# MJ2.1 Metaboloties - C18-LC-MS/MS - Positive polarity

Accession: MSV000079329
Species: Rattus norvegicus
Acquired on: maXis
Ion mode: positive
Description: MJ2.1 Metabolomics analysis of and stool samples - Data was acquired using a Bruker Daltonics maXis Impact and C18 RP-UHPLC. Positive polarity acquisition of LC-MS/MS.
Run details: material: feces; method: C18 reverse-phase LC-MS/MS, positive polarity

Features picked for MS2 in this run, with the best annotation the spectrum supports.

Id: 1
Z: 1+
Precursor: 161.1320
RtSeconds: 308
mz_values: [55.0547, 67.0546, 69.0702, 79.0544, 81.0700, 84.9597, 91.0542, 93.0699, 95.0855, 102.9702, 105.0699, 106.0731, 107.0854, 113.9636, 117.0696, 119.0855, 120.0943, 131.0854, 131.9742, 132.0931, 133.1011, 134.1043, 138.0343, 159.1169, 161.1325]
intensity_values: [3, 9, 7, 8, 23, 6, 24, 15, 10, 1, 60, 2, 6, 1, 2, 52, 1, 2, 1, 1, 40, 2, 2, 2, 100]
ann: ["C4H7+ (loss of C8H10)", "C5H7+ (loss of C7H10)", "C5H9+ (loss of C7H8)", "C6H7+ (loss of C6H10)", "C6H9+ (loss of C6H8)", null, "C7H7+ (loss of C5H10)", "C7H9+ (loss of C5H8)", "C7H11+ (loss of C5H6)", null, "C8H9+ (loss of C4H8)", null, "C8H11+ (loss of C4H6)", null, null, "C9H11+ (loss of C3H6)", null, null, null, null, "C10H13+ (loss of C2H4)", null, null, null, "precursor"]
Assignment: Ion formula C12H17+; adduct and structure open.

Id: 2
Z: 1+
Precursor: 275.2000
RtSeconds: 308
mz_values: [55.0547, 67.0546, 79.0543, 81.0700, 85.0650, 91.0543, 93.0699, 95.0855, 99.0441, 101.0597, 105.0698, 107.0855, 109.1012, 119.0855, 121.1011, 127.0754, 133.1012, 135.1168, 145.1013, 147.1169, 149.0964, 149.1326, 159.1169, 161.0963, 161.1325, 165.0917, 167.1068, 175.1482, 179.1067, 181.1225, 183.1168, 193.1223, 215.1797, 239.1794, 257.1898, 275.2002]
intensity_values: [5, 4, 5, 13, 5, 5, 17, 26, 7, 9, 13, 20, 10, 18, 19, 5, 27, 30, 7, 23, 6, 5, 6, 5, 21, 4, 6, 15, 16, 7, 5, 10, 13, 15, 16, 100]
ann: ["C4H7+", "C5H7+", "C6H7+ (loss of C12H20O2)", "C6H9+ (loss of C12H18O2)", "C5H9O+ (loss of C13H18O)", "C7H7+ (loss of C11H20O2)", "C7H9+ (loss of C11H18O2)", "C7H11+ (loss of C11H16O2)", "C5H7O2+ (loss of C13H20)", "C5H9O2+ (loss of C13H18)", "C8H9+ (loss of C10H18O2)", "C8H11+ (loss of C10H16O2)", "C8H13+ (loss of C10H14O2)", "C9H11+ (loss of C9H16O2)", "C9H13+ (loss of C9H14O2)", "C7H11O2+ (loss of C11H16)", "C10H13+ (loss of C8H14O2)", "C10H15+ (loss of C8H12O2)", "C11H13+ (loss of C7H14O2)", "C11H15+ (loss of C7H12O2)", "C10H13O+ (loss of C8H14O)", "C11H17+ (loss of C7H10O2)", "C12H15+ (loss of C6H12O2)", "C11H13O+ (loss of C7H14O)", "C12H17+ (loss of C6H10O2)", "C10H13O2+ (loss of C8H14)", "C10H15O2+ (loss of C8H12)", "C13H19+ (loss of C5H8O2)", "C11H15O2+ (loss of C7H12)", "C11H17O2+ (loss of C7H10)", null, "C12H17O2+ (loss of C6H10)", "C16H23+ (loss of C2H4O2)", "C18H23+ (loss of 2 H2O)", "C18H25O+ (loss of H2O)", "precursor"]
Assignment: Ion formula C18H27O2+; adduct and structure open.

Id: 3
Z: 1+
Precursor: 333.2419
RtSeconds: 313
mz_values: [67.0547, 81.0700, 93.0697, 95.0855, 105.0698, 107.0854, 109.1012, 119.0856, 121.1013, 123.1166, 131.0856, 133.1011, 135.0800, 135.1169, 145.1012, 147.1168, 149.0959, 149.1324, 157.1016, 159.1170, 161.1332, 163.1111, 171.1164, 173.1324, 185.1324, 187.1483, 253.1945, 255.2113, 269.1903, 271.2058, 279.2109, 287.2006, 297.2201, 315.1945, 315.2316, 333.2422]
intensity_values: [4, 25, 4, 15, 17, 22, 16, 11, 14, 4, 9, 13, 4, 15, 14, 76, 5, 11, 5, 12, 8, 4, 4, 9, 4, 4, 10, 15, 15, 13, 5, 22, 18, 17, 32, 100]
ann: ["C5H7+", "C6H9+", "C7H9+", "C7H11+", "C8H9+", "C8H11+", "C8H13+", "C9H11+", "C9H13+", "C9H15+", "C10H11+", "C10H13+", "C9H11O+ (loss of C12H22O2)", "C10H15+ (loss of C11H18O3)", "C11H13+ (loss of C10H20O3)", "C11H15+ (loss of C10H18O3)", "C10H13O+ (loss of C11H20O2)", "C11H17+ (loss of C10H16O3)", "C12H13+ (loss of C9H20O3)", "C12H15+ (loss of C9H18O3)", "C12H17+ (loss of C9H16O3)", "C11H15O+ (loss of C10H18O2)", "C13H15+ (loss of C8H18O3)", "C13H17+ (loss of C8H16O3)", "C14H17+ (loss of C7H16O3)", "C14H19+ (loss of C7H14O3)", "C19H25+ (loss of C2H8O3)", "C19H27+ (loss of C2H6O3)", "C19H25O+ (loss of C2H8O2)", "C19H27O+ (loss of C2H6O2)", "C21H27+ (loss of 3 H2O)", "C19H27O2+ (loss of C2H6O)", "C21H29O+ (loss of 2 H2O)", null, "C21H31O2+ (loss of H2O)", "precursor"]
Assignment: Ion C21H33O3+, likely [M+H]+ of C21H32O3; structure open. Class: Steroids and steroid derivatives.
Ranked candidates for C21H32O3 [M+H]+: Alfaxalone, CC(=O)C1CCC2C3CCC4CC(O)CCC4(C)C3C(=O)CC12C: 30% | CC(=O)C1=CCC2C3CCC4CC(O)C(O)CC4(C)C3CCC12C: 13% | 21-Hydroxypregnenolone, CC12CCC(O)CC1=CCC1C2CCC2(C)C(C(=O)CO)CCC12: 12% | CC(=O)C1CCC2C3CC(O)=C4CC(O)CCC4(C)C3CCC12C: 8% | none of these: 37%

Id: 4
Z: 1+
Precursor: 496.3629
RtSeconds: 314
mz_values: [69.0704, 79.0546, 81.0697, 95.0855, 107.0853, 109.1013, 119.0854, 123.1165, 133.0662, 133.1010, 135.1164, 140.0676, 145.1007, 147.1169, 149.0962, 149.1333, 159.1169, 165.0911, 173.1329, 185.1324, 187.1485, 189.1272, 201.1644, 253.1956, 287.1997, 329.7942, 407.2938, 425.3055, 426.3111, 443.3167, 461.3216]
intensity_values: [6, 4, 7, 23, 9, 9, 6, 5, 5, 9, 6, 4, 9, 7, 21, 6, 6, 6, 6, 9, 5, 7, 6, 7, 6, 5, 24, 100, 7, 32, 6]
ann: [null, null, "C6H9+", "C7H11+", "C8H11+", "C8H13+", "C9H11+", "C9H15+", null, "C10H13+", "C10H15+", null, "C11H13+", "C11H15+", "C10H13O+", null, "C12H15+", null, "C13H17+", "C14H17+", "C14H19+", "C13H17O+", "C15H21+", "C19H25+", null, null, "C28H39O2+ (loss of H11NO4)", "C28H41O3+ (loss of H9NO3)", null, "C28H43O4+ (loss of 2 H2O + NH3)", null]
Assignment: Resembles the [M+NH4]+ spectrum of trihydroxycholestanoic acid (CC(CCCC(C)C1CCC2C3C(O)CC4CC(O)CCC4(C)C3CC(O)C12C)C(=O)O, m/z 468.3684); the precursor differs by +CO. That gives C28H46O6 ([M+NH4]+). The link is tentative.

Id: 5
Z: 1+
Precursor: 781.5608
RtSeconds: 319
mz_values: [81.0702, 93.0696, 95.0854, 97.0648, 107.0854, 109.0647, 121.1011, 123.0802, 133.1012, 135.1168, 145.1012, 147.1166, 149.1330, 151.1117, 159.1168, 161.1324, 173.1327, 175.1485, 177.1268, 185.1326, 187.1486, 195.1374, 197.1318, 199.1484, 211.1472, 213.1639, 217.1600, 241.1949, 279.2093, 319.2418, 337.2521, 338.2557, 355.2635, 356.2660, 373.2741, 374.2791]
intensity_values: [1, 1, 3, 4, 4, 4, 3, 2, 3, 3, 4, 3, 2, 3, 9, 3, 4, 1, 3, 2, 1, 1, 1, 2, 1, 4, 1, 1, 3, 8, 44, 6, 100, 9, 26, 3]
ann: [null, null, null, null, "C8H11+", "C7H9O+", null, null, null, null, null, null, null, null, "C12H15+", null, null, null, null, null, null, null, null, null, null, null, null, null, null, "C24H31+", "C24H33O+", null, "C24H35O2+", null, "C24H37O3+", null]
Assignment: Ion formula C48H77O8+; adduct and structure open. Class: Steroids and steroid derivatives.
Ranked candidates for C24H38O4 [2M+H]+: 12alpha-hydroxy-3-oxo-5beta-cholan-24-oate, CC(CCC(=O)O)C1CCC2C3CCC4CC(=O)CCC4(C)C3CC(O)C12C: 30% | 7alpha-hydroxy-3-oxo-5beta-cholan-24-oate, CC(CCC(=O)O)C1CCC2C3C(O)CC4CC(=O)CCC4(C)C3CCC12C: 21% | 6beta-Hydroxy-3-oxo-5beta-cholan-24-oic Acid, CC(CCC(=O)O)C1CCC2C3CC(O)C4CC(=O)CCC4(C)C3CCC12C: 5% | none of these: 44%

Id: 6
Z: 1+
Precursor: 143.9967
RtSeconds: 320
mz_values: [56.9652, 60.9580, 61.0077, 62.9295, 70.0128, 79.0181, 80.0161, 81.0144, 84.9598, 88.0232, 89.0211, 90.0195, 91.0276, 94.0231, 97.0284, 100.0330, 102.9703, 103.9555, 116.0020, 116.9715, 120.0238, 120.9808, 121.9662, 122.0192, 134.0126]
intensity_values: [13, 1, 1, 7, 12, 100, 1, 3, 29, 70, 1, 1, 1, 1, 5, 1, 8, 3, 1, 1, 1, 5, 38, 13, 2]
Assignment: Unknown.

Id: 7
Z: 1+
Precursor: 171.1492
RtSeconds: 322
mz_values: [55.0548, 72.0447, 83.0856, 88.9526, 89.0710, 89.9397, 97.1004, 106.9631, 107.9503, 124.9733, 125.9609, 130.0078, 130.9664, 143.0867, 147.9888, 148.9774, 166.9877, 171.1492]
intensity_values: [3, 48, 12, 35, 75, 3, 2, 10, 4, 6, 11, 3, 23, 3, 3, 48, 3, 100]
ann: [null, "C3H6NO+ (loss of C6H13N)", "C6H11+ (loss of C3H8N2O)", null, "C3H9N2O+ (loss of C6H10)", null, null, null, null, null, null, null, null, null, null, null, null, "precursor"]
Assignment: Ion formula C9H19N2O+; adduct and structure open.
Ranked candidates for C9H18N2O [M+H]+: 3-Cyclohexyl-1,1-dimethylurea, CN(C)C(=O)NC1CCCCC1: 37% | none of these: 63%

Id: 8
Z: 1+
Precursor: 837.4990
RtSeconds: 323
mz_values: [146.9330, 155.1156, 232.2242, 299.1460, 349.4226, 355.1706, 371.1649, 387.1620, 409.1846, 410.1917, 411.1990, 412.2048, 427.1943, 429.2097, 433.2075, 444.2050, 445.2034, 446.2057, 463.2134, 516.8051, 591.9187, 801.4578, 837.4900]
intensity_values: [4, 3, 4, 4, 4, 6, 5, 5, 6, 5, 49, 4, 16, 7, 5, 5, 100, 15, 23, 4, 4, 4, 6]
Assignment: No confident match or formula.

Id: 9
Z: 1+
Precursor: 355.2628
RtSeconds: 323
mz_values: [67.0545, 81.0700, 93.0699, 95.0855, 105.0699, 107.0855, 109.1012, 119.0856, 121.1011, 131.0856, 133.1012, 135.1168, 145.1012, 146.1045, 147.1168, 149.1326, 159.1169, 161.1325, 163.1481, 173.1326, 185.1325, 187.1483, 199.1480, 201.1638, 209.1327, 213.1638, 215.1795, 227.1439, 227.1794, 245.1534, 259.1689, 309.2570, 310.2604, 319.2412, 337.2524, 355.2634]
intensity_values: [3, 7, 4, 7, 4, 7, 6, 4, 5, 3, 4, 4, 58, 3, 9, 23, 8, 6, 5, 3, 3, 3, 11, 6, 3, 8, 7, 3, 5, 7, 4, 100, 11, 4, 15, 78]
ann: [null, "C6H9+", null, "C7H11+", null, "C8H11+", "C8H13+", "C9H11+", "C9H13+", null, "C10H13+", "C10H15+", "C11H13+", null, "C11H15+", "C11H17+", "C12H15+ (loss of C12H20O2)", "C12H17+ (loss of C12H18O2)", "C12H19+ (loss of C12H16O2)", null, null, null, "C15H19+ (loss of C9H16O2)", "C15H21+ (loss of C9H14O2)", null, "C16H21+ (loss of C8H14O2)", "C16H23+ (loss of C8H12O2)", null, "C17H23+ (loss of C7H12O2)", "C16H21O2+ (loss of C8H14)", null, "C23H33+ (loss of CH2O2)", null, "C24H31+ (loss of 2 H2O)", "C24H33O+ (loss of H2O)", "precursor"]
Assignment: Ion formula C24H35O2+; adduct and structure open. Class: Steroids and steroid derivatives.

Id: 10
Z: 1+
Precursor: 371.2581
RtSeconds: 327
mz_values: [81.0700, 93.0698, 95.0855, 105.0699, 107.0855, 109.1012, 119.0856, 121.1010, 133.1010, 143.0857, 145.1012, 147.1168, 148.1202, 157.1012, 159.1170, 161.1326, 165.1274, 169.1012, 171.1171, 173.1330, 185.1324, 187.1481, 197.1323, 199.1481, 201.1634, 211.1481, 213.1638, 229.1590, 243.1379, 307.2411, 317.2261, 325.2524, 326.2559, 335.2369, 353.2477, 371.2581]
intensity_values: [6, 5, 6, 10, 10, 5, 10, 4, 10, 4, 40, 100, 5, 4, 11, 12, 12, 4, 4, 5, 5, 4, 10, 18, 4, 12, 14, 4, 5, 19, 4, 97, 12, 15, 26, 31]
ann: ["C6H9+", "C7H9+", "C7H11+", "C8H9+", "C8H11+", "C8H13+", "C9H11+", "C9H13+", "C10H13+", null, "C11H13+", "C11H15+", null, "C12H13+", "C12H15+", "C12H17+", "C11H17O+", null, "C13H15+", "C13H17+ (loss of C11H18O3)", "C14H17+ (loss of C10H18O3)", null, "C15H17+ (loss of C9H18O3)", "C15H19+ (loss of C9H16O3)", null, "C16H19+ (loss of C8H16O3)", "C16H21+ (loss of C8H14O3)", null, "C16H19O2+ (loss of C8H16O)", "C23H31+ (loss of CH2O2 + H2O)", null, "C23H33O+ (loss of CH2O2)", null, "C24H31O+ (loss of 2 H2O)", "C24H33O2+ (loss of H2O)", "precursor"]
Assignment: Ion formula C24H35O3+; adduct and structure open. Class: Steroids and steroid derivatives.

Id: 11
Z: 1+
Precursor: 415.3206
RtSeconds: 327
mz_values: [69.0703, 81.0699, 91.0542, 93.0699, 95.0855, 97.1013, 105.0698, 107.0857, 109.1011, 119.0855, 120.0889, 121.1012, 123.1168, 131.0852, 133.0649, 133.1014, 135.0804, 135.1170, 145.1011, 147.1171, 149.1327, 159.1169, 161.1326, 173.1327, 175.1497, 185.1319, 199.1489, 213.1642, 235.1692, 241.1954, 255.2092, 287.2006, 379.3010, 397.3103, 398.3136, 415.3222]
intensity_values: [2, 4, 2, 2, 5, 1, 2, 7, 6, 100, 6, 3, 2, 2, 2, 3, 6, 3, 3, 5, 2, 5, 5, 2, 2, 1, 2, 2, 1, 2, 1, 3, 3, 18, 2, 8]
ann: [null, null, null, null, "C7H11+", null, null, "C8H11+", "C8H13+", "C9H11+", null, null, null, null, null, null, "C9H11O+", null, null, "C11H15+", null, "C12H15+", "C12H17+", null, null, null, null, null, null, null, null, null, null, "C27H41O2+ (loss of H2O)", null, "precursor"]
Assignment: Ion formula C27H43O3+; adduct and structure open. Class: Steroids and steroid derivatives.

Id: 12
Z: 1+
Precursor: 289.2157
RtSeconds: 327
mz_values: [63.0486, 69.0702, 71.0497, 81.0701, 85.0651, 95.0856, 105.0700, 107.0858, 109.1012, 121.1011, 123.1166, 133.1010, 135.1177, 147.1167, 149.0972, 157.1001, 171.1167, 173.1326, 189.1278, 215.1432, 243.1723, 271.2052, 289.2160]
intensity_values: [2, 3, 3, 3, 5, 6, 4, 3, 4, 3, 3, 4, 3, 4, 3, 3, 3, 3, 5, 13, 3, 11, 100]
ann: [null, "C5H9+", "C4H7O+", "C6H9+", "C5H9O+", "C7H11+ (loss of C12H18O2)", "C8H9+ (loss of C11H20O2)", "C8H11+ (loss of C11H18O2)", "C8H13+ (loss of C11H16O2)", "C9H13+ (loss of C10H16O2)", "C9H15+ (loss of C10H14O2)", "C10H13+ (loss of C9H16O2)", "C10H15+ (loss of C9H14O2)", "C11H15+ (loss of C8H14O2)", null, null, "C13H15+ (loss of C6H14O2)", "C13H17+ (loss of C6H12O2)", "C13H17O+ (loss of C6H12O)", "C15H19O+ (loss of C4H10O)", null, "C19H27O+ (loss of H2O)", "precursor"]
Assignment: Ion formula C19H29O2+; adduct and structure open.
